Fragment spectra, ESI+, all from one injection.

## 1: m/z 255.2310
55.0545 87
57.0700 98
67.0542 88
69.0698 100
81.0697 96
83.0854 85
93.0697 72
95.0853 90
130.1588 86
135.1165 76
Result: Ion formula C16H31O2+; adduct and structure open. Likely class: Fatty Acyls. Estimated probability 1.00. Eluted at 3.0 min.
Peak assignments: 135.1165 C10H15+ loss of C6H16O2; 95.0853 C7H11+ loss of C9H20O2; 93.0697 C7H9+ loss of C9H22O2; 83.0854 C6H11+ loss of C10H20O2; 81.0697 C6H9+ loss of C10H22O2; 69.0698 C5H9+ loss of C11H22O2; 67.0542 C5H7+ loss of C11H24O2; 57.0700 C4H9+ loss of C12H22O2; 55.0545 C4H7+

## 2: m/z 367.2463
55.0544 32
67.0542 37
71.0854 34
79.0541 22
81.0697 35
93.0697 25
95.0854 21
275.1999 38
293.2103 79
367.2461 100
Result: Ion formula C21H35O5+; adduct and structure open. Estimated probability 0.96. Eluted at 3.0 min.
Peak assignments: 367.2461 precursor; 293.2103 C18H29O3+ loss of C3H6O2; 275.1999 C18H27O2+ loss of C3H8O3; 95.0854 C7H11+; 93.0697 C7H9+; 81.0697 C6H9+; 79.0541 C6H7+; 71.0854 C5H11+; 67.0542 C5H7+; 55.0544 C4H7+

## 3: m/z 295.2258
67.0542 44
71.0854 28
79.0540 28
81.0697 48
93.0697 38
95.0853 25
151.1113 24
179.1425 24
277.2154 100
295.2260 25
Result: Ion formula C18H31O3+; adduct and structure open. Estimated probability 1.00. Eluted at 3.0 min.
Peak assignments: 295.2260 precursor; 277.2154 C18H29O2+ loss of H2O; 179.1425 C12H19O+ loss of C6H12O2; 151.1113 C10H15O+ loss of C8H16O2; 95.0853 C7H11+; 93.0697 C7H9+; 81.0697 C6H9+; 79.0540 C6H7+; 71.0854 C5H11+; 67.0542 C5H7+

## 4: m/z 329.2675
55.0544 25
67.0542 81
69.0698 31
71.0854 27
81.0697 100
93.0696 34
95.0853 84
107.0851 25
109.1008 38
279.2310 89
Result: Likely formula C19H36O4 ([M+H]+, ion C19H37O4+). Estimated probability 0.85. Eluted at 3.0 min.
Peak assignments: 279.2310 C18H31O2+ loss of CH6O2; 109.1008 C8H13+; 107.0851 C8H11+; 95.0853 C7H11+; 93.0696 C7H9+; 81.0697 C6H9+; 71.0854 C5H11+; 69.0698 C5H9+; 67.0542 C5H7+; 55.0544 C4H7+

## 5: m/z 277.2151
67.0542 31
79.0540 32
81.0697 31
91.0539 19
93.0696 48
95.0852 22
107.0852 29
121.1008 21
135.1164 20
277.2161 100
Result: Ion formula C18H29O2+; adduct and structure open. Estimated probability 1.00. Eluted at 3.0 min.
Peak assignments: 277.2161 precursor; 135.1164 C10H15+ loss of C8H14O2; 121.1008 C9H13+ loss of C9H16O2; 107.0852 C8H11+ loss of C10H18O2; 95.0852 C7H11+ loss of C11H18O2; 93.0696 C7H9+ loss of C11H20O2; 91.0539 C7H7+ loss of C11H22O2; 81.0697 C6H9+ loss of C12H20O2; 79.0540 C6H7+ loss of C12H22O2; 67.0542 C5H7+

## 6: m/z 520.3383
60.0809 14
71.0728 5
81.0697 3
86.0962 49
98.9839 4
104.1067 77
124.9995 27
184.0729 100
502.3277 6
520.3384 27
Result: Lipid: LPC 18:2 (C26H50NO7P, [M+H]+). Eluted at 3.0 min.
Peak assignments: 520.3384 precursor; 502.3277 C26H49NO6P+ loss of H2O; 184.0729 C5H15NO4P+; 124.9995 C2H6O4P+; 104.1067 C5H14NO+; 86.0962 C5H12N+; 60.0809 C3H10N+

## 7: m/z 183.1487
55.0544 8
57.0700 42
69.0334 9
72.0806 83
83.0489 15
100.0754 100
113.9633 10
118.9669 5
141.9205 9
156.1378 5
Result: Ion formula C10H19N2O+; adduct and structure open. Estimated probability 1.00. Eluted at 3.1 min.
Peak assignments: 156.1378 C9H18NO+ loss of HCN; 100.0754 C5H10NO+ loss of C5H9N; 83.0489 C5H7O+ loss of C5H12N2; 72.0806 C4H10N+ loss of C6H9NO; 69.0334 C4H5O+ loss of C6H14N2; 57.0700 C4H9+ loss of C6H10N2O; 55.0544 C4H7+ loss of C6H12N2O

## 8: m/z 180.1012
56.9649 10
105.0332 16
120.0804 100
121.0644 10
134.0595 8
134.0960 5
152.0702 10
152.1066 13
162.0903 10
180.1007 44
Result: Likely formula C10H13NO2 ([M+H]+, ion C10H14NO2+). Estimated probability 0.93. Eluted at 3.1 min.
Peak assignments: 180.1007 precursor; 162.0903 C10H12NO+ loss of H2O; 152.1066 C9H14NO+ loss of CO; 152.0702 C8H10NO2+ loss of C2H4; 134.0960 C9H12N+ loss of CH2O2; 134.0595 C8H8NO+ loss of C2H6O; 121.0644 C8H9O+ loss of C2H5NO; 120.0804 C8H10N+ loss of C2H4O2; 105.0332 C7H5O+ loss of C3H9NO
Structure candidates for C10H13NO2 [M+H]+, most likely first: Methyl l-phenylalaninate, COC(=O)C(N)Cc1ccccc1: 13%; something else: 87%

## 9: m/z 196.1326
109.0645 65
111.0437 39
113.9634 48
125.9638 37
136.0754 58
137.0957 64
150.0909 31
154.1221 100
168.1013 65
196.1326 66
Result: Ion formula C11H18NO2+; adduct and structure open. Estimated probability 0.98. Eluted at 3.1 min.
Peak assignments: 196.1326 precursor; 168.1013 C9H14NO2+ loss of C2H4; 154.1221 C9H16NO+ loss of C2H2O; 150.0909 C9H12NO+ loss of C2H6O; 137.0957 C9H13O+ loss of C2H5NO; 136.0754 C8H10NO+ loss of C3H8O; 111.0437 C6H7O2+ loss of C5H11N; 109.0645 C7H9O+ loss of C4H9NO

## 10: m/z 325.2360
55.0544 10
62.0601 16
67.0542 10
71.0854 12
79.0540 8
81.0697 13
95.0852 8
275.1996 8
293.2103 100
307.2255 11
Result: Ion formula C19H33O4+; adduct and structure open. Estimated probability 1.00. Eluted at 3.1 min.
Peak assignments: 307.2255 C19H31O3+ loss of H2O; 293.2103 C18H29O3+ loss of CH4O; 275.1996 C18H27O2+ loss of CH6O2; 95.0852 C7H11+; 81.0697 C6H9+; 79.0540 C6H7+; 71.0854 C5H11+; 67.0542 C5H7+; 55.0544 C4H7+

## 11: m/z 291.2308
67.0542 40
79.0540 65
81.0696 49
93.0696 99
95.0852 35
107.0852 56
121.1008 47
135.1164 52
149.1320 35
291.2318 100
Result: Ion formula C19H31O2+; adduct and structure open. Likely class: Fatty Acyls. Estimated probability 1.00. Eluted at 3.1 min.
Peak assignments: 291.2318 precursor; 149.1320 C11H17+ loss of C8H14O2; 135.1164 C10H15+ loss of C9H16O2; 121.1008 C9H13+ loss of C10H18O2; 107.0852 C8H11+ loss of C11H20O2; 95.0852 C7H11+ loss of C12H20O2; 93.0696 C7H9+ loss of C12H22O2; 81.0696 C6H9+; 79.0540 C6H7+; 67.0542 C5H7+

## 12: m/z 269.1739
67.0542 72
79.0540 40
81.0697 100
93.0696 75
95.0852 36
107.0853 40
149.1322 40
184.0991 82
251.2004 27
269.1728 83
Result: Ion formula C15H25O4+; adduct and structure open. Estimated probability 0.95. Eluted at 3.1 min.
Peak assignments: 269.1728 precursor; 149.1322 C11H17+ loss of C4H8O4; 107.0853 C8H11+ loss of C7H14O4; 95.0852 C7H11+ loss of C8H14O4; 93.0696 C7H9+ loss of C8H16O4; 81.0697 C6H9+ loss of C9H16O4; 79.0540 C6H7+ loss of C9H18O4; 67.0542 C5H7+

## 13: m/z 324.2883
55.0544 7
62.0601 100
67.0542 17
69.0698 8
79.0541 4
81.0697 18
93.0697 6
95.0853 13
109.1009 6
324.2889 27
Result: [M+H]+ of NAE 18:2, C20H37NO2. Estimated probability 0.99. Eluted at 3.1 min.
Peak assignments: 324.2889 precursor; 109.1009 C8H13+; 95.0853 C7H11+; 93.0697 C7H9+; 81.0697 C6H9+; 79.0541 C6H7+; 69.0698 C5H9+; 67.0542 C5H7+; 62.0601 C2H8NO+; 55.0544 C4H7+

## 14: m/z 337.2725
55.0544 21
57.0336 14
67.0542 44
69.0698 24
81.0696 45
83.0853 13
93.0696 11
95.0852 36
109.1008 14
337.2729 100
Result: Ion formula C21H37O3+; adduct and structure open. Estimated probability 1.00. Eluted at 3.1 min.
Peak assignments: 337.2729 precursor; 109.1008 C8H13+; 95.0852 C7H11+; 93.0696 C7H9+; 83.0853 C6H11+; 81.0696 C6H9+; 69.0698 C5H9+; 67.0542 C5H7+; 57.0336 C3H5O+; 55.0544 C4H7+

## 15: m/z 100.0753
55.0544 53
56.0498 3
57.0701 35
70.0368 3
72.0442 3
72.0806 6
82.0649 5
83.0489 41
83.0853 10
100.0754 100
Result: Ion formula C5H10NO+; adduct and structure open. Estimated probability 1.00. Eluted at 3.1 min.
Peak assignments: 100.0754 precursor; 83.0489 C5H7O+ loss of NH3; 82.0649 C5H8N+ loss of H2O; 72.0806 C4H10N+ loss of CO; 72.0442 C3H6NO+ loss of C2H4; 57.0701 C4H9+ loss of HNCO; 56.0498 C3H6N+ loss of C2H4O; 55.0544 C4H7+ loss of CH3NO

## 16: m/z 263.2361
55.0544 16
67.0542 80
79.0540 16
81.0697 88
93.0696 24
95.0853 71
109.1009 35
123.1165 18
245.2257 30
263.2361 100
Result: Ion formula C18H31O+; adduct and structure open. Estimated probability 1.00. Eluted at 3.1 min.
Peak assignments: 263.2361 precursor; 245.2257 C18H29+ loss of H2O; 123.1165 C9H15+ loss of C9H16O; 109.1009 C8H13+ loss of C10H18O; 95.0853 C7H11+ loss of C11H20O; 93.0696 C7H9+ loss of C11H22O; 81.0697 C6H9+ loss of C12H22O; 79.0540 C6H7+ loss of C12H24O; 67.0542 C5H7+ loss of C13H24O; 55.0544 C4H7+

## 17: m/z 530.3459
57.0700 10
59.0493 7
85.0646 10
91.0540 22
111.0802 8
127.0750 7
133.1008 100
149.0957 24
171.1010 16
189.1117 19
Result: Ion formula C31H48NO6+; adduct and structure open. Likely class: Benzene and substituted derivatives. Estimated probability 0.97. Eluted at 3.2 min.
Peak assignments: 189.1117 C9H17O4+; 171.1010 C9H15O3+; 149.0957 C10H13O+; 133.1008 C10H13+; 127.0750 C7H11O2+; 111.0802 C7H11O+; 91.0540 C7H7+; 85.0646 C5H9O+; 59.0493 C3H7O+; 57.0700 C4H9+

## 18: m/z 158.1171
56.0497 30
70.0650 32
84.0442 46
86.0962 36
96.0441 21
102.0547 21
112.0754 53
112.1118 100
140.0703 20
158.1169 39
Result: Ion formula C8H16NO2+; adduct and structure open. Estimated probability 1.00. Eluted at 3.2 min.
Peak assignments: 158.1169 precursor; 112.1118 C7H14N+ loss of CH2O2; 112.0754 C6H10NO+ loss of C2H6O; 102.0547 C4H8NO2+ loss of C4H8; 96.0441 C5H6NO+ loss of C3H10O; 86.0962 C5H12N+ loss of C3H4O2; 84.0442 C4H6NO+ loss of C4H10O; 70.0650 C4H8N+ loss of C4H8O2; 56.0497 C3H6N+ loss of C5H10O2

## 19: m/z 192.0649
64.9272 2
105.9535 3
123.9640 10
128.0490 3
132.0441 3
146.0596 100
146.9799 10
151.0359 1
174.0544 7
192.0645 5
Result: Likely formula C10H9NO3 ([M+H]+, ion C10H10NO3+). Estimated probability 0.99. Eluted at 3.3 min.
Peak assignments: 192.0645 precursor; 174.0544 C10H8NO2+ loss of H2O; 146.0596 C9H8NO+ loss of CH2O2
Structure candidates for C10H9NO3 [M+H]+, most likely first: (2-oxo-2,3-dihydro-1H-indol-3-yl)acetic acid, O=C(O)CC1C(O)=Nc2ccccc21: 30%; 5-hydroxyindole-3-acetic acid, O=C(O)Cc1c[nH]c2ccc(O)cc12: 3%; something else: 67%

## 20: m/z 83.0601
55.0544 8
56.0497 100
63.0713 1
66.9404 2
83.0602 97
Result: Likely formula C4H6N2 ([M+H]+, ion C4H7N2+). Estimated probability 0.92. Eluted at 3.3 min.
Peak assignments: 83.0602 precursor; 56.0497 C3H6N+ loss of HCN
Structure candidates for C4H6N2 [M+H]+, most likely first: Fomepizole, Cc1cn[nH]c1: 19%; 4-methylimidazole, Cc1cnc[nH]1: 5%; N-methylpyrazole, Cn1cccn1: 4%; 5-methyl-1H-pyrazole, Cc1ccn[nH]1: 3%; 1-Methylimidazole, Cn1ccnc1: 3%; something else: 66%

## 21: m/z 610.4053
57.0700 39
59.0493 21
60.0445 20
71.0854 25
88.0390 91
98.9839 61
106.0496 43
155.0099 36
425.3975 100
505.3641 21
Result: [M+H]+ of LPS 24:0, C30H60NO9P. Estimated probability 0.95. Eluted at 3.3 min.
Peak assignments: 505.3641 C27H54O6P+ loss of C3H7NO3; 425.3975 C27H53O3+ loss of C3H8NO6P; 155.0099 C3H8O5P+; 106.0496 C3H8NO3+; 98.9839 H4O4P+; 88.0390 C3H6NO2+; 71.0854 C5H11+; 60.0445 C2H6NO+; 59.0493 C3H7O+; 57.0700 C4H9+

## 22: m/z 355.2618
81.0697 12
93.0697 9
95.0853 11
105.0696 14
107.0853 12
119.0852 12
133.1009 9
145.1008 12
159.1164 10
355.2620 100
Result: Ion formula C24H35O2+; adduct and structure open. Estimated probability 1.00. Eluted at 3.4 min.
Peak assignments: 355.2620 precursor; 159.1164 C12H15+ loss of C12H20O2; 145.1008 C11H13+; 133.1009 C10H13+; 119.0852 C9H11+; 107.0853 C8H11+; 105.0696 C8H9+; 95.0853 C7H11+; 93.0697 C7H9+; 81.0697 C6H9+

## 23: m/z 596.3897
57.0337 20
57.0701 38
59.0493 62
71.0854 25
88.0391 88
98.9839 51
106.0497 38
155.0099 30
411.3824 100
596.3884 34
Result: [M+H]+ of LPS 23:0, C29H58NO9P. Estimated probability 0.93. Eluted at 3.4 min.
Peak assignments: 596.3884 precursor; 411.3824 C26H51O3+ loss of C3H8NO6P; 155.0099 C3H8O5P+; 106.0497 C3H8NO3+; 98.9839 H4O4P+; 88.0391 C3H6NO2+; 71.0854 C5H11+; 59.0493 C3H7O+; 57.0701 C4H9+; 57.0337 C3H5O+

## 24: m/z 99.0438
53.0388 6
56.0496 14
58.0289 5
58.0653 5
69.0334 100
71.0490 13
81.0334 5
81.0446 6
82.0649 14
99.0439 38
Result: Ion formula C5H7O2+; adduct and structure open. This ion alone may not settle the call. Estimated probability 0.98. Eluted at 3.4 min.
Peak assignments: 99.0439 precursor; 81.0334 C5H5O+ loss of H2O; 71.0490 C4H7O+ loss of CO; 69.0334 C4H5O+ loss of CH2O; 53.0388 C4H5+ loss of CH2O2

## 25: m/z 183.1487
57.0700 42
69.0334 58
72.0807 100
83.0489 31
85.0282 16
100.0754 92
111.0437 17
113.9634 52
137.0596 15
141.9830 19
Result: Ion formula C10H19N2O+; adduct and structure open. Estimated probability 1.00. Eluted at 3.4 min.
Peak assignments: 100.0754 C5H10NO+ loss of C5H9N; 83.0489 C5H7O+ loss of C5H12N2; 72.0807 C4H10N+ loss of C6H9NO; 69.0334 C4H5O+ loss of C6H14N2; 57.0700 C4H9+ loss of C6H10N2O

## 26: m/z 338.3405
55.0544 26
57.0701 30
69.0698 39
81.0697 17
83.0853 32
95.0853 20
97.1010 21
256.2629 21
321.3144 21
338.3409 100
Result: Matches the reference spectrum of FA 22:1 amide: C22H43NO, ion [M+H]+. Eluted at 3.5 min.
Peak assignments: 338.3409 precursor; 321.3144 C22H41O+ loss of NH3; 97.1010 C7H13+; 95.0853 C7H11+; 83.0853 C6H11+; 81.0697 C6H9+; 69.0698 C5H9+; 57.0701 C4H9+; 55.0544 C4H7+

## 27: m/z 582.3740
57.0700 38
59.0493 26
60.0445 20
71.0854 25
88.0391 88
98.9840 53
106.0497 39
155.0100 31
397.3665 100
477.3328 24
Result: [M+H]+ of LPS 22:0, C28H56NO9P. Estimated probability 0.95. Eluted at 3.6 min.
Peak assignments: 477.3328 C25H50O6P+ loss of C3H7NO3; 397.3665 C25H49O3+ loss of C3H8NO6P; 155.0100 C3H8O5P+; 106.0497 C3H8NO3+; 98.9840 H4O4P+; 88.0391 C3H6NO2+; 71.0854 C5H11+; 60.0445 C2H6NO+; 59.0493 C3H7O+; 57.0700 C4H9+

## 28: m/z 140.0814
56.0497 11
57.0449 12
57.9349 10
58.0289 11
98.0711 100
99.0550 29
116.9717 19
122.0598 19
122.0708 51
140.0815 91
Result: Likely formula C6H9N3O ([M+H]+, ion C6H10N3O+). Estimated probability 0.83. Eluted at 3.7 min.
Peak assignments: 140.0815 precursor; 122.0708 C6H8N3+ loss of H2O; 99.0550 C4H7N2O+ loss of C2H3N; 98.0711 C4H8N3+ loss of C2H2O; 58.0289 C2H4NO+ loss of C4H6N2; 57.0449 C2H5N2+ loss of C4H5NO; 56.0497 C3H6N+ loss of C3H4N2O

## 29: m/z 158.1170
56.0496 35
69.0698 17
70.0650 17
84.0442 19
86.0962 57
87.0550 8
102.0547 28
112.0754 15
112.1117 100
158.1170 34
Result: Likely formula C8H15NO2 ([M+H]+, ion C8H16NO2+). Likely class: Carboxylic acids and derivatives. Estimated probability 0.87. Eluted at 3.7 min.
Peak assignments: 158.1170 precursor; 112.1117 C7H14N+ loss of CH2O2; 112.0754 C6H10NO+ loss of C2H6O; 102.0547 C4H8NO2+ loss of C4H8; 86.0962 C5H12N+ loss of C3H4O2; 84.0442 C4H6NO+ loss of C4H10O; 70.0650 C4H8N+ loss of C4H8O2; 69.0698 C5H9+ loss of C3H7NO2; 56.0496 C3H6N+ loss of C5H10O2
Structure candidates for C8H15NO2 [M+H]+, most likely first: 2-(ethenylamino)-4-methylpentanoic acid, C=CNC(CC(C)C)C(=O)O: 13%; 2-methyl-4-(2-methylpropyl)-1,3-oxazolidin-5-one, CC(C)CC1NC(C)OC1=O: 4%; something else: 83%

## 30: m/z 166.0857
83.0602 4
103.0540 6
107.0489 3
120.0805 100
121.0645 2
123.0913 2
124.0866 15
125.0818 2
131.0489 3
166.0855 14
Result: Formula C9H11NO2, ion [M+H]+. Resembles Phenylalanine (NC(Cc1ccccc1)C(=O)O) but not peak for peak; possibly an isomer. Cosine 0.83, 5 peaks. Eluted at 3.7 min.
Peak assignments: 166.0855 precursor; 131.0489 C9H7O+ loss of H2O + NH3; 120.0805 C8H10N+ loss of CH2O2; 107.0489 C7H7O+ loss of C2H5NO; 103.0540 C8H7+ loss of CH5NO2

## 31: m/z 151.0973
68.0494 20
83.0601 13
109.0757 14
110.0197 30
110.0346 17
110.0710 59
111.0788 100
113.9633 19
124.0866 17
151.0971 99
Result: Ion formula C7H11N4+; adduct and structure open. Estimated probability 0.99. Eluted at 3.7 min.
Peak assignments: 151.0971 precursor; 124.0866 C6H10N3+ loss of HCN; 110.0710 C5H8N3+ loss of C2H3N; 109.0757 C6H9N2+ loss of CH2N2; 83.0601 C4H7N2+ loss of C3H4N2; 68.0494 C4H6N+ loss of C3H5N3

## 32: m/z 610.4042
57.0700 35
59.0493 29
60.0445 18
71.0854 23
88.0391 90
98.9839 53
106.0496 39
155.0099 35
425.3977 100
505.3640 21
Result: [M+H]+ of LPS 24:0, C30H60NO9P. Estimated probability 0.95. Eluted at 3.7 min.
Peak assignments: 505.3640 C27H54O6P+ loss of C3H7NO3; 425.3977 C27H53O3+ loss of C3H8NO6P; 155.0099 C3H8O5P+; 106.0496 C3H8NO3+; 98.9839 H4O4P+; 88.0391 C3H6NO2+; 71.0854 C5H11+; 60.0445 C2H6NO+; 59.0493 C3H7O+; 57.0700 C4H9+

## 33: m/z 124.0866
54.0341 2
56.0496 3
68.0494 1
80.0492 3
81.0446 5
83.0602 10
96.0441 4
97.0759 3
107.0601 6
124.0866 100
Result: Ion formula C6H10N3+; adduct and structure open. Estimated probability 1.00. Eluted at 3.8 min.
Peak assignments: 124.0866 precursor; 107.0601 C6H7N2+ loss of NH3; 97.0759 C5H9N2+ loss of HCN; 83.0602 C4H7N2+ loss of C2H3N; 81.0446 C4H5N2+ loss of C2H5N; 80.0492 C5H6N+ loss of CH4N2; 68.0494 C4H6N+ loss of C2H4N2; 56.0496 C3H6N+ loss of C3H4N2; 54.0341 C3H4N+ loss of C3H6N2

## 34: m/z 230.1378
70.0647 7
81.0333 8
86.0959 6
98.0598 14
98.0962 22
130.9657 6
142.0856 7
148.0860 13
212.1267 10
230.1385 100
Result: Ion formula C11H20NO4+; adduct and structure open. Estimated probability 0.97. Eluted at 3.8 min.
Peak assignments: 230.1385 precursor; 212.1267 C11H18NO3+ loss of H2O; 142.0856 C7H12NO2+ loss of C4H8O2; 98.0962 C6H12N+ loss of C5H8O4; 98.0598 C5H8NO+ loss of C6H12O3; 86.0959 C5H12N+ loss of C6H8O4; 81.0333 C5H5O+ loss of C6H15NO3; 70.0647 C4H8N+ loss of C7H12O4

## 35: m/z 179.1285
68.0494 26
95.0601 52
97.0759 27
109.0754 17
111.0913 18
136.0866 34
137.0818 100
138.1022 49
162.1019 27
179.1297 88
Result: Ion formula C9H15N4+; adduct and structure open. Estimated probability 1.00. Eluted at 3.8 min.
Peak assignments: 179.1297 precursor; 162.1019 C9H12N3+ loss of NH3; 138.1022 C7H12N3+ loss of C2H3N; 137.0818 C6H9N4+ loss of C3H6; 136.0866 C7H10N3+ loss of C2H5N; 111.0913 C6H11N2+ loss of C3H4N2; 109.0754 C6H9N2+ loss of C3H6N2; 97.0759 C5H9N2+ loss of C4H6N2; 95.0601 C5H7N2+ loss of C4H8N2; 68.0494 C4H6N+ loss of C5H9N3

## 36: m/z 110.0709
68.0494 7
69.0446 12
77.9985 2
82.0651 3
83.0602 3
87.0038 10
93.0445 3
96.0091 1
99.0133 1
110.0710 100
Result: Ion formula C5H8N3+; adduct and structure open. Estimated probability 1.00. Eluted at 3.9 min.
Peak assignments: 110.0710 precursor; 93.0445 C5H5N2+ loss of NH3; 83.0602 C4H7N2+ loss of HCN; 69.0446 C3H5N2+ loss of C2H3N; 68.0494 C4H6N+ loss of CH2N2

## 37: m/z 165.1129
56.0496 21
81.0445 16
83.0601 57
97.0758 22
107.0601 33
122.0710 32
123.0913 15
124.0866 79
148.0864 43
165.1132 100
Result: Ion formula C8H13N4+; adduct and structure open. Estimated probability 1.00. Eluted at 3.9 min.
Peak assignments: 165.1132 precursor; 148.0864 C8H10N3+ loss of NH3; 124.0866 C6H10N3+ loss of C2H3N; 123.0913 C7H11N2+ loss of CH2N2; 122.0710 C6H8N3+ loss of C2H5N; 107.0601 C6H7N2+ loss of C2H6N2; 97.0758 C5H9N2+ loss of C3H4N2; 83.0601 C4H7N2+ loss of C4H6N2; 81.0445 C4H5N2+ loss of C4H8N2; 56.0496 C3H6N+ loss of C5H7N3

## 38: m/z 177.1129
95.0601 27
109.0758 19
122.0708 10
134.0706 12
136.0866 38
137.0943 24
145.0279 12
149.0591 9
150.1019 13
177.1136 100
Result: Ion formula C9H13N4+; adduct and structure open. Estimated probability 1.00. Eluted at 3.9 min.
Peak assignments: 177.1136 precursor; 150.1019 C8H12N3+ loss of HCN; 137.0943 C7H11N3+•; 136.0866 C7H10N3+ loss of C2H3N; 134.0706 C7H8N3+ loss of C2H5N; 122.0708 C6H8N3+ loss of C3H5N; 109.0758 C6H9N2+ loss of C3H4N2; 95.0601 C5H7N2+ loss of C4H6N2

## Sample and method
Organism or sample type: Mus musculus
Mass spectrometer: Q Exactive
Study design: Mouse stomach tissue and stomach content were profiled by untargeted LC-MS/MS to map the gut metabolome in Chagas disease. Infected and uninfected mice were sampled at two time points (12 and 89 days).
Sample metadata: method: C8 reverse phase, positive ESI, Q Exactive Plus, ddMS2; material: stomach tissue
Dataset: Mice GIMap Stomach Positive
